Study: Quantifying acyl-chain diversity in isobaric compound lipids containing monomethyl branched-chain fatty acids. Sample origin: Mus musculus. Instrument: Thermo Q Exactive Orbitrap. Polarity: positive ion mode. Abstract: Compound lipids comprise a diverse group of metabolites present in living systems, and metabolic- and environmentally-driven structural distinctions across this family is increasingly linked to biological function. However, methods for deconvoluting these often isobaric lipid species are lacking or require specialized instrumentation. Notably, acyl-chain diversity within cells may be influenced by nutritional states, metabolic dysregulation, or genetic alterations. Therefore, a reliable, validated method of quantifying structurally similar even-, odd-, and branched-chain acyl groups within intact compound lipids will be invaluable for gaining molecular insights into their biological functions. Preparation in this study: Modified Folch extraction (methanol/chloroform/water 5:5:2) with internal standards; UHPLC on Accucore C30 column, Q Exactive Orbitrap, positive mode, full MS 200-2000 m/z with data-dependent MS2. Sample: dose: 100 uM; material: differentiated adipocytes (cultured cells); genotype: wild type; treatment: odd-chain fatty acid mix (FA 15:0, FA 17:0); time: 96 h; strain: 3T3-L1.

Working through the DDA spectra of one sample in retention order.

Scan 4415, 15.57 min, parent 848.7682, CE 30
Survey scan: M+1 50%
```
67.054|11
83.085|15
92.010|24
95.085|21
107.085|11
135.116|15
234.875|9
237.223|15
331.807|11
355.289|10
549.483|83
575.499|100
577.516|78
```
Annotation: [M+NH4]+ of TG 50:2, C53H98O6 (rule-based lipid annotation).
Peak assignments: 67.054 = C5H7+; 83.085 = C6H11+; 95.085 = C7H11+; 107.085 = C8H11+; 135.116 = C10H15+; 577.516 = C37H69O4+

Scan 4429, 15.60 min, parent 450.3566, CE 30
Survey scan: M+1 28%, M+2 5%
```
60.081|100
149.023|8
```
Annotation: The ion is C27H48NO4+. (p = 0.97).
Peak assignments: 60.081 = C3H10N+; 149.023 = C8H5O3+

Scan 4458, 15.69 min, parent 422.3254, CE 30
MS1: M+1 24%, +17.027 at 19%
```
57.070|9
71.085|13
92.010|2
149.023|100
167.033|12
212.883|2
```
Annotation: Ion C25H44NO4+, likely [M+NH4]+ of C25H40O4; structure open. (p = 0.94).
Peak assignments: 57.070 = C4H9+; 71.085 = C5H11+; 149.023 = C8H5O3+; 167.033 = C8H7O4+

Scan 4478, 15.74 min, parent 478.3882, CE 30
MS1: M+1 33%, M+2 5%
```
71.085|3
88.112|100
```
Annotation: The ion is C29H52NO4+. Class: Steroids and steroid derivatives. (p = 0.92).
Peak assignments: 88.112 = C5H14N+

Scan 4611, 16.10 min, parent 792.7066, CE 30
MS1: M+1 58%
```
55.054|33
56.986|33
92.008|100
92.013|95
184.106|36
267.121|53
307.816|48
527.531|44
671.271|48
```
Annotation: Unassigned.

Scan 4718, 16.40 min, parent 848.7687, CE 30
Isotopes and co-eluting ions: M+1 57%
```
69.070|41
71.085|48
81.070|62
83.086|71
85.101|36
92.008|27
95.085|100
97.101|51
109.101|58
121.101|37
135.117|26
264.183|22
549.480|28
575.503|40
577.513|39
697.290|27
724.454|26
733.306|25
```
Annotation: Ion C53H102NO6+, likely [M+NH4]+ of C53H98O6; structure open. (p = 0.98).
Peak assignments: 69.070 = C5H9+; 71.085 = C5H11+; 81.070 = C6H9+; 83.086 = C6H11+; 85.101 = C6H13+; 95.085 = C7H11+; 97.101 = C7H13+; 109.101 = C8H13+; 121.101 = C9H13+; 135.117 = C10H15+; 575.503 = C37H67O4+

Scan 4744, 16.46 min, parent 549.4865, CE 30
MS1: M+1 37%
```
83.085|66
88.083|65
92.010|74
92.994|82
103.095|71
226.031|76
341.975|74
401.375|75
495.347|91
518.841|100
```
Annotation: Unassigned.

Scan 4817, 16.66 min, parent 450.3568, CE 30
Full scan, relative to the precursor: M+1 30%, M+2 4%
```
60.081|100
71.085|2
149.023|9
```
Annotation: The ion is C27H48NO4+. (p = 0.97).
Peak assignments: 60.081 = C3H10N+; 149.023 = C8H5O3+

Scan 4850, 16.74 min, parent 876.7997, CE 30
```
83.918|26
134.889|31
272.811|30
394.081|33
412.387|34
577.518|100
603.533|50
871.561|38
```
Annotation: triacylglycerol; TG 52:2; C55H102O6; [M+NH4]+. Sum composition; the individual chains are not resolved.
Peak assignments: 577.518 = C37H69O4+; 603.533 = C39H71O4+

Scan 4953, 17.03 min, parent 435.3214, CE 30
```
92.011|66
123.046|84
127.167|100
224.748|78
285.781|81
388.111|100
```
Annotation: No annotation.

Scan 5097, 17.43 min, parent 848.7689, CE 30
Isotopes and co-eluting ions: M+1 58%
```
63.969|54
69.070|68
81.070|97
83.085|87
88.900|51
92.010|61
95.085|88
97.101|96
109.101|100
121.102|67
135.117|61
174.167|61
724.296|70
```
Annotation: Ion C53H102NO6+, likely [M+NH4]+ of C53H98O6; structure open. (p = 0.92).
Peak assignments: 69.070 = C5H9+; 81.070 = C6H9+; 83.085 = C6H11+; 95.085 = C7H11+; 97.101 = C7H13+; 109.101 = C8H13+; 121.102 = C9H13+; 135.117 = C10H15+

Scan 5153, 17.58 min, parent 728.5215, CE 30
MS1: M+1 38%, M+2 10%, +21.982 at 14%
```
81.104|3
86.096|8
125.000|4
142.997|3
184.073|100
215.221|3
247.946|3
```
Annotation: Fragments are those of a phosphatidylcholine. Mass fits PC 32:3, C40H74NO8P, as [M+H]+. Sum composition; the individual chains are not resolved.
Peak assignments: 86.096 = C5H12N+; 184.073 = C5H15NO4P+
